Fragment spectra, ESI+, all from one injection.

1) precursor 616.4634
57.034 -- 75 = C3H5O+, 59.050 -- 999 = C3H7O+, 74.097 -- 237, 89.060 -- 37, 99.081 -- 30,
117.091 -- 186 = C6H13O2+, 175.133 -- 39
-> Ion formula C30H66NO11+; adduct and structure open. Likely class: Organooxygen compounds. (p = 0.97). Retention 8.4 min.

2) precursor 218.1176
76.982 -- 9, 98.985 -- 31, 128.951 -- 45, 135.926 -- 20, 146.962 -- 27,
153.937 -- 44, 157.063 -- 10, 174.092 -- 10 = C11H12NO+ (C2H4O lost), 175.099 -- 148 = C11H13NO+•, 190.123 -- 153 = C12H16NO+ (CO lost),
194.941 -- 26, 203.094 -- 32, 218.118 -- 999 = C13H16NO2+ (precursor)
-> Ion formula C13H16NO2+; adduct and structure open. (p = 0.98). Retention 8.8 min.
Structure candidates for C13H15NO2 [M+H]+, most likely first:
- 7-methoxy-1,2,4-trimethylindole-3-carbaldehyde, COc1ccc(C)c2c(C=O)c(C)n(C)c12 0.06
- 5-methoxy-1,2,7-trimethylindole-3-carbaldehyde, COc1cc(C)c2c(c1)c(C=O)c(C)n2C 0.04
- other 0.90

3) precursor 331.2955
57.071 -- 97 = C4H9+, 74.097 -- 999 = C4H12N+, 95.086 -- 84 = C7H11+, 101.061 -- 59 = C5H9O2+, 105.070 -- 67 = C8H9+,
107.086 -- 71 = C8H11+, 119.086 -- 100 = C9H11+, 121.101 -- 98 = C9H13+, 157.101 -- 82 = C12H13+, 171.117 -- 72 = C13H15+,
181.100 -- 61, 185.132 -- 66, 187.112 -- 75, 197.133 -- 59, 203.106 -- 79,
215.106 -- 66, 218.929 -- 207, 267.175 -- 67, 285.150 -- 70, 285.186 -- 186,
289.142 -- 84, 318.732 -- 65
-> Ion formula C18H39N2O3+; adduct and structure open. Another ion of the same compound would help confirm this. (p = 0.91). Retention 8.5 min.

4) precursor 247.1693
95.086 -- 75 = C7H11+, 105.070 -- 133 = C8H9+, 107.086 -- 92 = C8H11+, 117.070 -- 92 = C9H9+, 119.086 -- 159 = C9H11+,
121.101 -- 80 = C9H13+, 124.087 -- 230, 131.086 -- 195 = C10H11+, 133.101 -- 106 = C10H13+, 135.080 -- 107,
145.101 -- 999 = C11H13+, 147.117 -- 87 = C11H15+, 159.117 -- 825 = C12H15+ (C4H8O2 lost), 163.111 -- 171 = C11H15O+ (C5H8O lost), 173.132 -- 137 = C13H17+ (C3H6O2 lost),
187.111 -- 87, 191.107 -- 432 = C12H15O2+ (C4H8 lost), 201.164 -- 702 = C15H21+ (CH2O2 lost), 205.123 -- 187 = C13H17O2+ (C3H6 lost), 219.001 -- 105,
219.174 -- 96, 247.170 -- 708 = C16H23O2+ (precursor)
-> Ion formula C16H23O2+; adduct and structure open. (p = 1.00). Retention 8.9 min.

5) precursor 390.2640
57.071 -- 140 = C4H9+, 74.097 -- 999 = C4H12N+, 84.944 -- 63, 97.879 -- 63, 116.841 -- 70
-> Ion formula C23H36NO4+; adduct and structure open. (p = 0.91). Retention 9.1 min.

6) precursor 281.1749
57.071 -- 310 = C4H9+, 83.087 -- 32, 95.086 -- 46 = C7H11+, 119.086 -- 41 = C9H11+, 121.065 -- 36,
126.934 -- 32, 147.117 -- 43 = C11H15+, 151.076 -- 35, 165.091 -- 131 = C10H13O2+, 165.127 -- 88 = C11H17O+,
207.117 -- 64, 207.138 -- 709 = C13H19O2+ (C3H6O2 lost), 249.149 -- 999 = C15H21O3+ (CH4O lost), 258.214 -- 35, 258.308 -- 33
-> Ion formula C16H25O4+; adduct and structure open. (p = 1.00). Retention 9.0 min.

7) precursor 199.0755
55.055 -- 30, 69.070 -- 31, 72.045 -- 32, 74.097 -- 492, 83.086 -- 34,
100.076 -- 141, 153.070 -- 226 = C12H9+ (CH2O2 lost), 181.065 -- 999 = C13H9O+ (H2O lost)
-> Ion C13H11O2+, likely [M+H]+ of C13H10O2; structure open. (p = 0.99). Retention 7.3 min.
Structure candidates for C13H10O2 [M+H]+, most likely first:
- Xanthydrol, OC1c2ccccc2Oc2ccccc21 0.05
- 4-phenylbenzoic-acid, O=C(O)c1ccc(-c2ccccc2)cc1 0.04
- 2-phenylbenzoic acid, O=C(O)c1ccccc1-c1ccccc1 0.03
- other 0.88

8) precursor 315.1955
81.071 -- 69 = C6H9+, 95.086 -- 68 = C7H11+, 109.102 -- 53 = C8H13+, 119.086 -- 90 = C9H11+, 133.102 -- 68 = C10H13+,
145.101 -- 53 = C11H13+, 157.102 -- 57 = C12H13+, 159.117 -- 101 = C12H15+, 169.101 -- 67 = C13H13+, 183.118 -- 53 = C14H15+,
197.133 -- 71 = C15H17+, 199.111 -- 67 = C14H15O+, 209.132 -- 71 = C16H17+, 227.144 -- 64 = C16H19O+ (C4H8O2 lost), 241.124 -- 57 = C16H17O2+ (C4H10O lost),
251.179 -- 60, 255.137 -- 65, 269.154 -- 86 = C18H21O2+ (C2H6O lost), 269.188 -- 71, 297.148 -- 80,
297.186 -- 349 = C20H25O2+ (H2O lost), 315.195 -- 999 = C20H27O3+ (precursor)
-> Ion formula C20H27O3+; adduct and structure open. (p = 1.00). Retention 8.1 min.

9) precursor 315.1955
83.050 -- 99 = C5H7O+, 95.086 -- 127 = C7H11+, 107.086 -- 134 = C8H11+, 157.102 -- 116 = C12H13+, 159.117 -- 152 = C12H15+,
171.117 -- 141 = C13H15+, 185.132 -- 127 = C14H17+, 195.117 -- 115 = C15H15+, 197.132 -- 125, 209.132 -- 165,
213.128 -- 425 = C15H17O+, 227.144 -- 127 = C16H19O+ (C4H8O2 lost), 241.195 -- 117 = C18H25+ (C2H2O3 lost), 251.145 -- 122, 251.179 -- 267,
255.139 -- 96 = C17H19O2+ (C3H8O lost), 259.132 -- 115, 269.153 -- 205, 269.190 -- 539 = C19H25O+ (CH2O2 lost), 287.200 -- 117,
297.184 -- 141, 315.195 -- 999 = C20H27O3+ (precursor)
-> Ion formula C20H27O3+; adduct and structure open. (p = 1.00). Retention 7.6 min.

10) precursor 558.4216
57.034 -- 51 = C3H5O+, 59.050 -- 999 = C3H7O+, 74.097 -- 262, 99.081 -- 34, 117.091 -- 247 = C6H13O2+,
175.133 -- 45 = C9H19O3+, 303.341 -- 31
-> Ion formula C27H60NO10+; adduct and structure open. Likely class: Organooxygen compounds. (p = 0.97). Retention 7.7 min.

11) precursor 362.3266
57.071 -- 140 = C4H9+, 58.066 -- 72 = C3H8N+, 71.086 -- 77 = C5H11+, 74.097 -- 556 = C4H12N+, 75.045 -- 67 = C3H7O2+,
88.076 -- 82 = C4H10NO+, 101.980 -- 30, 102.091 -- 105 = C5H12NO+, 120.102 -- 392 = C5H14NO2+, 146.106 -- 38,
220.807 -- 96, 318.297 -- 36, 345.165 -- 43, 362.326 -- 999 = C20H44NO4+ (precursor)
-> Ion formula C20H44NO4+; adduct and structure open. Likely class: Organonitrogen compounds. (p = 1.00). Retention 7.7 min.

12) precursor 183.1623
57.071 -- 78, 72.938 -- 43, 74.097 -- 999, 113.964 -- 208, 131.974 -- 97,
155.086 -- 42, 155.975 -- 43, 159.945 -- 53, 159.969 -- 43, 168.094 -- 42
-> No annotation. Retention 7.7 min.

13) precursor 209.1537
57.071 -- 79 = C4H9+, 69.070 -- 34 = C5H9+, 83.049 -- 20 = C5H7O+, 85.029 -- 44 = C4H5O2+, 85.065 -- 33 = C5H9O+,
93.070 -- 32 = C7H9+, 107.086 -- 49 = C8H11+, 117.960 -- 81, 121.101 -- 31 = C9H13+ (C4H8O2 lost), 125.096 -- 21 = C8H13O+ (C5H8O lost),
135.081 -- 26 = C9H11O+ (C4H10O lost), 135.118 -- 23 = C10H15+ (C3H6O2 lost), 135.971 -- 32, 149.096 -- 38 = C10H13O+ (C3H8O lost), 149.131 -- 22,
153.091 -- 81 = C9H13O2+ (C4H8 lost), 181.083 -- 25, 181.101 -- 34, 186.907 -- 28, 193.122 -- 43 = C12H17O2+ (CH4 lost),
194.110 -- 28, 209.153 -- 999 = C13H21O2+ (precursor)
-> Ion formula C13H21O2+; adduct and structure open. (p = 1.00). Retention 8.5 min.

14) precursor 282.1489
71.050 -- 52 = C4H7O+, 167.086 -- 974 = C13H11+, 194.096 -- 85 = C14H12N+ (C4H8O2 lost), 195.081 -- 999 = C14H11O+ (C4H9NO lost), 212.107 -- 277 = C14H14NO+ (C4H6O lost)
-> Ion C18H20NO2+, likely [M+H]+ of C18H19NO2; structure open. (p = 0.97). Retention 8.5 min.
Structure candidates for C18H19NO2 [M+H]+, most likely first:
- CCCC(=O)NC(C(=O)c1ccccc1)c1ccccc1 (in silico) 0.07
- 2-methyl-N-(2-oxo-1,2-diphenylethyl)propanamide, CC(C)C(=O)NC(C(=O)c1ccccc1)c1ccccc1 0.05
- other 0.88

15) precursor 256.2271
55.055 -- 423 = C4H7+, 57.071 -- 447 = C4H9+, 60.081 -- 390, 67.055 -- 628 = C5H7+, 69.071 -- 989 = C5H9+,
74.097 -- 257, 80.948 -- 189, 81.071 -- 945 = C6H9+, 83.086 -- 413 = C6H11+, 91.054 -- 149 = C7H7+,
93.071 -- 169 = C7H9+, 95.086 -- 999 = C7H11+, 97.101 -- 633 = C7H13+, 107.086 -- 234 = C8H11+, 109.101 -- 588 = C8H13+,
111.117 -- 179 = C8H15+, 119.086 -- 200 = C9H11+, 123.117 -- 246 = C9H15+, 133.101 -- 175 = C10H13+, 149.193 -- 143,
203.180 -- 255 = C15H23+ (2 H2O + NH3 lost), 221.190 -- 223 = C15H25O+ (H2O + NH3 lost)
-> Ion formula C15H30NO2+; adduct and structure open. (p = 1.00). Retention 9.2 min.

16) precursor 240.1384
153.070 -- 31, 180.081 -- 30, 181.065 -- 999 = C13H9O+ (C3H9N lost), 198.092 -- 57 = C13H12NO+ (C3H6 lost), 218.165 -- 31,
240.138 -- 329 = C16H18NO+ (precursor)
-> Ion formula C16H18NO+; adduct and structure open. (p = 0.99). Retention 7.8 min.

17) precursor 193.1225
57.071 -- 754 = C4H9+, 109.065 -- 91 = C7H9O+ (C5H8O lost), 137.060 -- 297 = C8H9O2+ (C4H8 lost), 193.122 -- 999 = C12H17O2+ (precursor)
-> Ion C12H17O2+, likely [M+H]+ of C12H16O2; structure open. Likely class: Benzene and substituted derivatives. (p = 0.97). Retention 8.6 min.
Structure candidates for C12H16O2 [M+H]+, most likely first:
- 3-tert-butyl-4-methoxybenzaldehyde, COc1ccc(C=O)cc1C(C)(C)C 0.10
- 5-tert-butyl-2-methoxybenzaldehyde, COc1ccc(C(C)(C)C)cc1C=O 0.05
- other 0.85

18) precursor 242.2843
57.071 -- 373 = C4H9+, 58.066 -- 30 = C3H8N+, 71.086 -- 464 = C5H11+, 130.159 -- 135 = C8H20N+, 242.284 -- 999 = C16H36N+ (precursor)
-> Ion formula C16H36N+; adduct and structure open. Likely class: Organonitrogen compounds. (p = 1.00). Retention 7.3 min.

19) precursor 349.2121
69.034 -- 71 = C4H5O+, 69.070 -- 62 = C5H9+, 73.944 -- 60, 74.097 -- 120 = C4H12N+, 93.070 -- 58 = C7H9+,
95.086 -- 59 = C7H11+, 105.034 -- 999 = C7H5O+, 125.921 -- 47, 126.092 -- 363 = C7H12NO+, 154.086 -- 215 = C8H12NO2+,
171.113 -- 356 = C8H15N2O2+, 191.070 -- 599 = C11H11O3+, 227.175 -- 175 = C12H23N2O2+, 276.124 -- 48 = C15H18NO4+ (C4H11N lost), 285.186 -- 50,
303.312 -- 47, 303.348 -- 60
-> Ion C19H29N2O4+, likely [M+H]+ of C19H28N2O4; structure open. (p = 0.95). Retention 8.9 min.

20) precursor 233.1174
69.034 -- 175 = C4H5O+, 72.045 -- 52, 83.050 -- 93 = C5H7O+, 105.070 -- 39, 119.086 -- 50 = C9H11+,
121.029 -- 221 = C7H5O2+, 131.086 -- 56 = C10H11+, 133.102 -- 59 = C10H13+, 145.101 -- 74 = C11H13+ (C3H4O3 lost), 149.060 -- 999 = C9H9O2+ (C5H8O lost),
159.117 -- 84 = C12H15+ (C2H2O3 lost), 173.097 -- 84 = C12H13O+ (C2H4O2 lost), 173.133 -- 94, 177.092 -- 48 = C11H13O2+ (C3H4O lost), 187.074 -- 34,
187.112 -- 70 = C13H15O+ (CH2O2 lost), 187.148 -- 82, 191.107 -- 48 = C12H15O2+ (C2H2O lost), 205.122 -- 649 = C13H17O2+ (CO lost), 215.108 -- 47 = C14H15O2+ (H2O lost),
215.143 -- 44, 233.116 -- 186 = C14H17O3+ (precursor)
-> Ion formula C14H17O3+; adduct and structure open. Likely class: Organooxygen compounds. (p = 1.00). Retention 7.3 min.

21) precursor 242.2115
55.055 -- 179 = C4H7+, 67.055 -- 215 = C5H7+, 69.071 -- 223 = C5H9+, 71.050 -- 404 = C4H7O+, 79.055 -- 64 = C6H7+,
81.070 -- 373 = C6H9+, 83.086 -- 266 = C6H11+, 93.070 -- 175 = C7H9+, 95.086 -- 579 = C7H11+, 97.065 -- 88 = C6H9O+,
97.102 -- 102 = C7H13+, 100.076 -- 61 = C5H10NO+, 105.070 -- 71 = C8H9+, 107.086 -- 109 = C8H11+, 109.102 -- 304 = C8H13+,
119.085 -- 112 = C9H11+, 133.101 -- 142 = C10H13+, 147.117 -- 66 = C11H15+ (C3H13NO2 lost), 175.148 -- 164 = C13H19+ (CH9NO2 lost), 210.185 -- 362 = C13H24NO+ (CH4O lost),
225.185 -- 145 = C14H25O2+ (NH3 lost), 242.212 -- 999 = C14H28NO2+ (precursor)
-> Ion C14H28NO2+, likely [M+H]+ of C14H27NO2; structure open. (p = 0.75). Retention 8.7 min.
Structure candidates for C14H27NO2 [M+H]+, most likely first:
- methyl (Z)-13-aminotridec-8-enoate, COC(=O)CCCCCCC=CCCCCN 0.41
- other 0.59

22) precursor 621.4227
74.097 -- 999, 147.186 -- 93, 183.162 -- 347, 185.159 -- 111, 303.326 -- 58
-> No confident match or formula. Retention 8.1 min.

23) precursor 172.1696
57.071 -- 96 = C4H9+, 69.071 -- 22 = C5H9+, 71.050 -- 13 = C4H7O+, 71.086 -- 40 = C5H11+, 74.061 -- 72 = C3H8NO+ (C7H14 lost),
83.086 -- 10, 85.102 -- 14 = C6H13+ (C4H9NO lost), 88.076 -- 286 = C4H10NO+ (C6H12 lost), 89.940 -- 42, 95.086 -- 9,
100.076 -- 11, 102.092 -- 145 = C5H12NO+ (C5H10 lost), 107.951 -- 32, 116.107 -- 37 = C6H14NO+ (C4H8 lost), 125.961 -- 23,
130.966 -- 46, 148.977 -- 133, 172.170 -- 999 = C10H22NO+ (precursor)
-> Ion C10H22NO+, likely [M+H]+ of C10H21NO; structure open. Likely class: Fatty Acyls. (p = 1.00). Retention 8.3 min.
Structure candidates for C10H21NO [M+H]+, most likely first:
- Decanamide, CCCCCCCCCC(N)=O 0.49
- other 0.51

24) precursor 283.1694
57.071 -- 88 = C4H9+, 67.055 -- 52 = C5H7+, 69.070 -- 60 = C5H9+, 74.097 -- 94, 81.070 -- 67 = C6H9+,
89.060 -- 71, 95.086 -- 63 = C7H11+, 109.101 -- 115 = C8H13+, 117.070 -- 127 = C9H9+, 137.096 -- 800 = C9H13O+,
145.065 -- 999 = C10H9O+, 183.102 -- 104, 195.118 -- 49 = C15H15+ (C4H8O2 lost), 209.132 -- 53, 223.112 -- 60 = C16H15O+ (C3H8O lost),
223.148 -- 84 = C17H19+ (C2H4O2 lost), 237.129 -- 69 = C17H17O+ (C2H6O lost), 237.162 -- 64, 241.122 -- 79 = C16H17O2+ (C3H6 lost), 265.156 -- 61,
268.977 -- 130, 283.169 -- 254 = C19H23O2+ (precursor)
-> Ion formula C19H23O2+; adduct and structure open. (p = 1.00). Retention 9.2 min.

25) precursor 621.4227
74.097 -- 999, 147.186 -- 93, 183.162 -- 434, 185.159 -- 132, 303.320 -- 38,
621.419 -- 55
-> No confident match or formula. Retention 8.1 min.

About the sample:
Source given for the study: environmental samples
MS platform: Q Exactive HF
Preparation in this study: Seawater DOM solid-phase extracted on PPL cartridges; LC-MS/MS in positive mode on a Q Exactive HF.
Material: seawater dissolved organic matter
Extract: PPL solid-phase extraction
Method: LC-MS/MS positive mode, Q Exactive HF
Setting: ocean cast 12
Study: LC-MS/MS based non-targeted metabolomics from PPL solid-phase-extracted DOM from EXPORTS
